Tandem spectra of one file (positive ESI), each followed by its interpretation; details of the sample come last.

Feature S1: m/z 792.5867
{"masses": [184.0731, 792.5891, 185.0757, 86.0961, 124.9992, 104.1067], "heights": [100, 30, 10, 7, 6, 2], "annotation": ["", "precursor", "", "C5H12N+", "C2H6O4P+", ""]}
What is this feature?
Level 3: PC O-38:6 | C46H82NO7P | [M+H]+. Retention time: 20.2 min.

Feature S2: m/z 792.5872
{"masses": [184.0732, 792.5898, 185.0762, 86.0962, 124.9995, 104.1068], "heights": [100, 29, 10, 7, 6, 2], "annotation": ["", "precursor", "", "C5H12N+", "C2H6O4P+", ""]}
What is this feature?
Level 3: PC O-38:6 | C46H82NO7P | [M+H]+. Sum composition; the individual chains are not resolved. Retention time: 20.2 min.

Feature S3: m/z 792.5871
{"masses": [184.0733, 792.5906, 185.0763, 86.0963, 124.9997, 104.1069], "heights": [100, 28, 10, 8, 6, 2], "annotation": ["", "precursor", "", "C5H12N+", "C2H6O4P+", ""]}
Best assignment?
Lipid: PC O-38:6 (C46H82NO7P, [M+H]+). Retention time: 20.3 min.

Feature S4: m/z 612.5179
{"masses": [612.5172, 85.0280, 99.0437, 610.5017, 297.2054, 95.0852, 144.1013, 177.1636, 81.0695, 109.1005], "heights": [100, 96, 33, 32, 10, 9, 9, 8, 6, 6], "annotation": ["precursor", "C4H5O2+", "C5H7O2+", "", "C17H29O4+", "C7H11+", "", "C13H21+", "C6H9+", "C8H13+"]}
Which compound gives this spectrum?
Formula only (level 4): ion C36H70NO6+; adduct uncertain. Retention time: 20.3 min.

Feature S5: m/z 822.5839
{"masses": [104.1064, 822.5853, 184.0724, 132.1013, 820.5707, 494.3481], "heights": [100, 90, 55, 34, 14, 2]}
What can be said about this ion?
Not annotated. Retention time: 20.4 min.

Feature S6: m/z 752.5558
{"masses": [361.2731, 752.5588, 392.2922, 95.0851, 611.5411, 119.0851, 294.3156, 91.0541, 81.0696, 121.1006], "heights": [100, 96, 57, 24, 21, 21, 20, 19, 18, 17], "annotation": ["C23H37O3+", "precursor", "", "C7H11+", "C41H71O3+", "C9H11+", "C20H40N+", "C7H7+", "C6H9+", "C9H13+"]}
Identity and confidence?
C43H79NO7P+; most likely C43H78NO7P as [M+H]+. No structure assigned. Class: Glycerophospholipids. Retention time: 20.5 min.

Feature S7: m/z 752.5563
{"masses": [361.2729, 752.5582, 392.2919, 95.0853, 93.0696, 81.0696, 119.0851, 294.3148, 203.1790, 91.0539], "heights": [100, 92, 54, 30, 28, 26, 24, 21, 21, 20], "annotation": ["C23H37O3+", "precursor", "", "C7H11+", "C7H9+", "C6H9+", "C9H11+", "C20H40N+", "C15H23+", "C7H7+"]}
What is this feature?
C43H79NO7P+; most likely C43H78NO7P as [M+H]+. No structure assigned. Class: Glycerophospholipids. Retention time: 20.6 min.

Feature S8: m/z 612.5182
{"masses": [612.5182, 85.0281, 99.0438, 610.5030, 177.1632, 95.0851, 144.1011, 109.1011, 86.0314, 81.0697], "heights": [100, 75, 34, 9, 7, 7, 6, 5, 4, 4], "annotation": ["precursor", "C4H5O2+", "C5H7O2+", "", "C13H21+", "C7H11+", "", "C8H13+", "", "C6H9+"]}
What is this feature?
The ion is best explained as C36H70NO6+. Retention time: 20.6 min.

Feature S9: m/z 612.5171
{"masses": [612.5183, 85.0282, 99.0438, 95.0855, 297.2054, 144.1022, 610.5053, 195.1737, 81.0696, 86.0319], "heights": [100, 75, 32, 8, 7, 7, 7, 7, 5, 4], "annotation": ["precursor", "C4H5O2+", "C5H7O2+", "C7H11+", "C17H29O4+", "", "", "C13H23O+", "C6H9+", ""]}
Which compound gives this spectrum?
Precursor ion composition C36H70NO6+; no structure assigned. Retention time: 20.6 min.

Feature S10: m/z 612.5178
{"masses": [612.5176, 85.0282, 99.0440, 610.5027, 144.1010, 195.1746, 121.1010], "heights": [100, 80, 34, 7, 7, 5, 4], "annotation": ["precursor", "C4H5O2+", "C5H7O2+", "", "", "C13H23O+", "C9H13+"]}
Annotation?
Formula only (level 4): ion C36H70NO6+; adduct uncertain. Retention time: 20.6 min.

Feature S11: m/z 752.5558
{"masses": [752.5585, 361.2733, 392.2923, 95.0856, 611.5377, 119.0849, 294.3148, 81.0698, 203.1789, 307.3012], "heights": [100, 87, 48, 22, 20, 18, 18, 17, 14, 14], "annotation": ["precursor", "C23H37O3+", "", "C7H11+", "C41H71O3+", "C9H11+", "C20H40N+", "C6H9+", "C15H23+", ""]}
What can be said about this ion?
C43H79NO7P+; most likely C43H78NO7P as [M+H]+. No structure assigned. Retention time: 20.8 min.

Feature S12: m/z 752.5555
{"masses": [752.5578, 361.2733, 392.2917, 95.0852, 93.0693, 611.5394, 119.0856, 294.3144, 81.0695, 133.1009], "heights": [100, 91, 59, 27, 24, 23, 20, 19, 17, 15], "annotation": ["precursor", "C23H37O3+", "", "C7H11+", "C7H9+", "C41H71O3+", "C9H11+", "C20H40N+", "C6H9+", "C10H13+"]}
What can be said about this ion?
C43H79NO7P+; most likely C43H78NO7P as [M+H]+. No structure assigned. Class: Glycerophospholipids. Retention time: 20.8 min.

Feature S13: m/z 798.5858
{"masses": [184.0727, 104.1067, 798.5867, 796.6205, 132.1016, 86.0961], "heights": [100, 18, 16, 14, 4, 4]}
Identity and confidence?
Unassigned. Retention time: 20.8 min.

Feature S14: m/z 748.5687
{"masses": [104.1065, 748.5701, 132.1013, 184.0726, 105.1103, 86.0964, 746.6013, 361.2730, 492.3338], "heights": [100, 96, 30, 21, 5, 4, 4, 3, 2], "annotation": ["C5H14NO+", "precursor", "C6H14NO2+", "", "", "C5H12N+", "", "", ""]}
Which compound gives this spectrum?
Ion formula probably C44H78NO8+. Retention time: 20.9 min.

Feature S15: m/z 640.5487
{"masses": [85.0279, 640.5482, 638.5329, 99.0436, 297.2059, 95.0849, 144.1008, 177.1633, 195.1731, 109.1005], "heights": [100, 94, 40, 24, 12, 11, 10, 8, 8, 8], "annotation": ["C4H5O2+", "precursor", "", "C5H7O2+", "C17H29O4+", "C7H11+", "", "C13H21+", "C13H23O+", "C8H13+"]}
Annotation?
The ion is best explained as C38H74NO6+. Retention time: 20.9 min.

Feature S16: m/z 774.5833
{"masses": [104.1065, 774.5859, 772.5712, 132.1013, 184.0728], "heights": [100, 55, 33, 32, 8], "annotation": ["C5H14NO+", "precursor", "", "C6H14NO2+", ""]}
Annotation?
Ion formula probably C46H80NO8+. Retention time: 20.9 min.

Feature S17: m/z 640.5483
{"masses": [85.0281, 640.5486, 638.5350, 99.0434, 297.2057, 144.1018, 95.0853, 177.1634, 195.1736, 109.1007], "heights": [100, 97, 35, 22, 13, 11, 11, 9, 8, 8], "annotation": ["C4H5O2+", "precursor", "", "C5H7O2+", "C17H29O4+", "", "C7H11+", "C13H21+", "C13H23O+", "C8H13+"]}
Which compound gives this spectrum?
Precursor ion composition C38H74NO6+; no structure assigned. Retention time: 20.9 min.

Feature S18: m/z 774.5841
{"masses": [104.1065, 774.5856, 132.1013, 772.5700, 184.0728, 472.3631], "heights": [100, 61, 35, 26, 7, 1], "annotation": ["C5H14NO+", "precursor", "C6H14NO2+", "", "", ""]}
Identity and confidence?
Ion formula probably C46H80NO8+. Retention time: 20.9 min.

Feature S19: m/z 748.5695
{"masses": [104.1065, 748.5707, 132.1013, 184.0726, 746.6002, 86.0960, 361.2746, 73.0274], "heights": [100, 96, 31, 23, 5, 5, 3, 2], "annotation": ["C5H14NO+", "precursor", "C6H14NO2+", "", "", "C5H12N+", "", ""]}
What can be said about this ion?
Ion formula probably C44H78NO8+. Retention time: 21.0 min.

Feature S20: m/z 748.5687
{"masses": [104.1065, 748.5709, 132.1014, 184.0726, 105.1097, 86.0962, 746.6021, 361.2735, 73.0278], "heights": [100, 85, 31, 15, 4, 4, 3, 3, 1], "annotation": ["C5H14NO+", "precursor", "C6H14NO2+", "", "", "", "", "", ""]}
Which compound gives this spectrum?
Ion formula probably C44H78NO8+. Retention time: 21.0 min.

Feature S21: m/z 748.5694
{"masses": [104.1065, 748.5708, 132.1013, 184.0728, 178.1068, 86.0960, 746.5992, 361.2726, 73.0281], "heights": [100, 87, 34, 13, 6, 5, 3, 2, 2], "annotation": ["C5H14NO+", "precursor", "C6H14NO2+", "", "C7H16NO4+", "C5H12N+", "", "", ""]}
Annotation?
Ion formula probably C44H78NO8+. Retention time: 21.1 min.

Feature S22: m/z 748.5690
{"masses": [104.1065, 748.5707, 132.1014, 184.0727, 86.0958, 361.2727, 73.0278, 472.3632], "heights": [100, 77, 33, 12, 4, 2, 2, 1], "annotation": ["C5H14NO+", "precursor", "C6H14NO2+", "", "", "", "", ""]}
Identity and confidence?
Ion formula probably C44H78NO8+. Retention time: 21.1 min.

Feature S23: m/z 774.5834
{"masses": [104.1066, 774.5850, 132.1012, 772.5702, 184.0727, 178.1070, 472.3616], "heights": [100, 67, 33, 12, 8, 7, 1], "annotation": ["C5H14NO+", "precursor", "C6H14NO2+", "", "", "C7H16NO4+", ""]}
What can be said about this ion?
Ion formula probably C46H80NO8+. Retention time: 21.1 min.

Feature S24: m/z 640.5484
{"masses": [640.5488, 85.0279, 638.5347, 99.0436, 297.2052, 95.0850, 144.1010, 177.1633, 195.1731, 109.1004], "heights": [100, 94, 27, 20, 14, 10, 10, 9, 8, 7], "annotation": ["precursor", "C4H5O2+", "", "C5H7O2+", "C17H29O4+", "C7H11+", "", "C13H21+", "C13H23O+", "C8H13+"]}
Best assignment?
Formula only (level 4): ion C38H74NO6+; adduct uncertain. Retention time: 21.1 min.

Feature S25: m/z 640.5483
{"masses": [85.0280, 640.5485, 638.5327, 99.0437, 297.2054, 144.1011, 95.0852, 177.1634, 195.1737, 109.1008], "heights": [100, 97, 25, 22, 13, 11, 10, 7, 7, 6], "annotation": ["C4H5O2+", "precursor", "", "C5H7O2+", "C17H29O4+", "", "C7H11+", "C13H21+", "C13H23O+", "C8H13+"]}
Identity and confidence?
Precursor ion composition C38H74NO6+; no structure assigned. Retention time: 21.1 min.

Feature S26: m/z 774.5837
{"masses": [104.1065, 774.5854, 132.1013, 178.1070, 184.0724, 772.5723, 472.3631], "heights": [100, 78, 33, 6, 6, 4, 2], "annotation": ["C5H14NO+", "precursor", "C6H14NO2+", "C7H16NO4+", "", "", ""]}
What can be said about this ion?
Ion formula probably C46H80NO8+. Retention time: 21.2 min.

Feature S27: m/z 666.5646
{"masses": [666.5655, 85.0282, 664.5500, 123.1164, 109.1006, 99.0436, 144.1012, 81.0692, 177.1629, 255.1591], "heights": [100, 60, 21, 15, 14, 13, 9, 8, 5, 4], "annotation": ["precursor", "C4H5O2+", "", "C9H15+", "C8H13+", "C5H7O2+", "", "C6H9+", "C13H21+", "C14H23O4+"]}
Identity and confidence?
The ion is best explained as C40H76NO6+. Retention time: 21.2 min.

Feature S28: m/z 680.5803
{"masses": [85.0281, 680.5801, 678.5659, 95.0850, 144.1015, 109.1007, 207.1731, 81.0699, 165.1633, 97.1010], "heights": [100, 78, 46, 13, 10, 8, 7, 7, 6, 5], "annotation": ["C4H5O2+", "precursor", "", "C7H11+", "", "C8H13+", "C14H23O+", "C6H9+", "C12H21+", "C7H13+"]}
Best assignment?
The ion is best explained as C41H78NO6+. Retention time: 21.3 min.

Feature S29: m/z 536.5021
{"masses": [262.2527, 518.4917, 94.0648, 250.2525, 82.0647], "heights": [100, 53, 15, 10, 4], "annotation": ["C18H32N+", "C34H64NO2+ (H2O lost)", "C6H8N+", "C17H32N+", ""]}
What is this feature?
C34H66NO3+; most likely C34H65NO3 as [M+H]+. No structure assigned. Retention time: 21.3 min.

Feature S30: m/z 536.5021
{"masses": [262.2521, 518.4910, 94.0649, 250.2520, 81.0692, 96.0803, 119.0848], "heights": [100, 48, 15, 6, 4, 3, 3], "annotation": ["C18H32N+", "C34H64NO2+ (H2O lost)", "C6H8N+", "C17H32N+", "C6H9+", "", ""]}
What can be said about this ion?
C34H66NO3+; most likely C34H65NO3 as [M+H]+. No structure assigned. Class: Sphingolipids. Retention time: 21.3 min.

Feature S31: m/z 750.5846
{"masses": [104.1065, 750.5862, 132.1012, 361.2729, 178.1068, 105.1100, 392.2924, 86.0962, 748.5712, 95.0851], "heights": [100, 80, 35, 8, 7, 5, 5, 4, 2, 2], "annotation": ["C5H14NO+", "precursor", "C6H14NO2+", "C23H37O3+", "C7H16NO4+", "", "C27H38NO+", "C5H12N+", "", ""]}
Best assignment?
Ion formula C44H80NO8+; adduct and structure open. Class: Glycerolipids. Retention time: 21.3 min.

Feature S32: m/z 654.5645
{"masses": [85.0282, 654.5640, 652.5496, 144.1016, 95.0853, 109.1007, 207.1737, 339.2528, 165.1633, 123.1166], "heights": [100, 98, 32, 12, 10, 7, 7, 6, 6, 5], "annotation": ["C4H5O2+", "precursor", "", "", "C7H11+", "C8H13+", "C14H23O+", "C20H35O4+", "C12H21+", "C9H15+"]}
Identity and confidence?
Precursor ion composition C39H76NO6+; no structure assigned. Retention time: 21.4 min.

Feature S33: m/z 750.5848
{"masses": [104.1064, 750.5852, 132.1013, 361.2733, 178.1074, 105.1096, 392.2910, 86.0959, 95.0852, 294.3147], "heights": [100, 72, 32, 8, 7, 5, 4, 4, 2, 2], "annotation": ["C5H14NO+", "precursor", "C6H14NO2+", "C23H37O3+", "C7H16NO4+", "", "", "C5H12N+", "", ""]}
Which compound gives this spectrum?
Ion formula C44H80NO8+; adduct and structure open. Retention time: 21.5 min.

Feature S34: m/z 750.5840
{"masses": [104.1064, 750.5846, 132.1013, 361.2727, 178.1068, 105.1098, 392.2904, 86.0963, 93.0690, 119.0856], "heights": [100, 84, 31, 9, 6, 6, 5, 3, 2, 2], "annotation": ["C5H14NO+", "precursor", "C6H14NO2+", "C23H37O3+", "C7H16NO4+", "", "", "", "", ""]}
Best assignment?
Ion formula C44H80NO8+; adduct and structure open. Class: Glycerolipids. Retention time: 21.6 min.

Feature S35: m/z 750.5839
{"masses": [750.5853, 104.1064, 132.1012, 361.2730, 392.2910, 178.1067, 105.1101, 86.0962, 95.0853, 294.3142], "heights": [100, 100, 31, 11, 6, 6, 5, 4, 2, 2], "annotation": ["precursor", "C5H14NO+", "C6H14NO2+", "C23H37O3+", "", "C7H16NO4+", "", "", "", ""]}
Annotation?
Ion formula C44H80NO8+; adduct and structure open. Class: Glycerolipids. Retention time: 21.6 min.

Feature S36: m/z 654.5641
{"masses": [85.0280, 654.5656, 144.1013, 95.0852, 339.2528, 81.0697], "heights": [100, 95, 10, 6, 5, 4], "annotation": ["C4H5O2+", "precursor", "", "C7H11+", "C20H35O4+", "C6H9+"]}
Best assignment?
Level 4: C39H76NO6+. Retention time: 21.6 min.

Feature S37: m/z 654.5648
{"masses": [85.0280, 654.5640, 236.1497, 144.1015, 446.3493, 95.0855, 81.0692], "heights": [100, 98, 10, 10, 10, 6, 4], "annotation": ["C4H5O2+", "precursor", "C10H22NO5+", "", "C24H48NO6+", "C7H11+", ""]}
Which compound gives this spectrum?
Level 4: C39H76NO6+. Retention time: 21.7 min.

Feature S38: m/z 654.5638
{"masses": [85.0280, 654.5639, 446.3474, 236.1488, 311.2204, 95.0851, 109.1006], "heights": [100, 90, 46, 37, 7, 7, 5], "annotation": ["C4H5O2+", "precursor", "C24H48NO6+", "C10H22NO5+", "C18H31O4+", "C7H11+", "C8H13+"]}
Annotation?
Ion formula probably C39H76NO6+. Retention time: 21.7 min.

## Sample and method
Organism: Orbicella faveolata
Acquired on: impact II
Preparation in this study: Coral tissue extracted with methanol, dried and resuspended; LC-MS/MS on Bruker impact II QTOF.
Run details: setting: ECA; time: Summer; material: coral tissue extract; treatment: amoxicillin
Dataset: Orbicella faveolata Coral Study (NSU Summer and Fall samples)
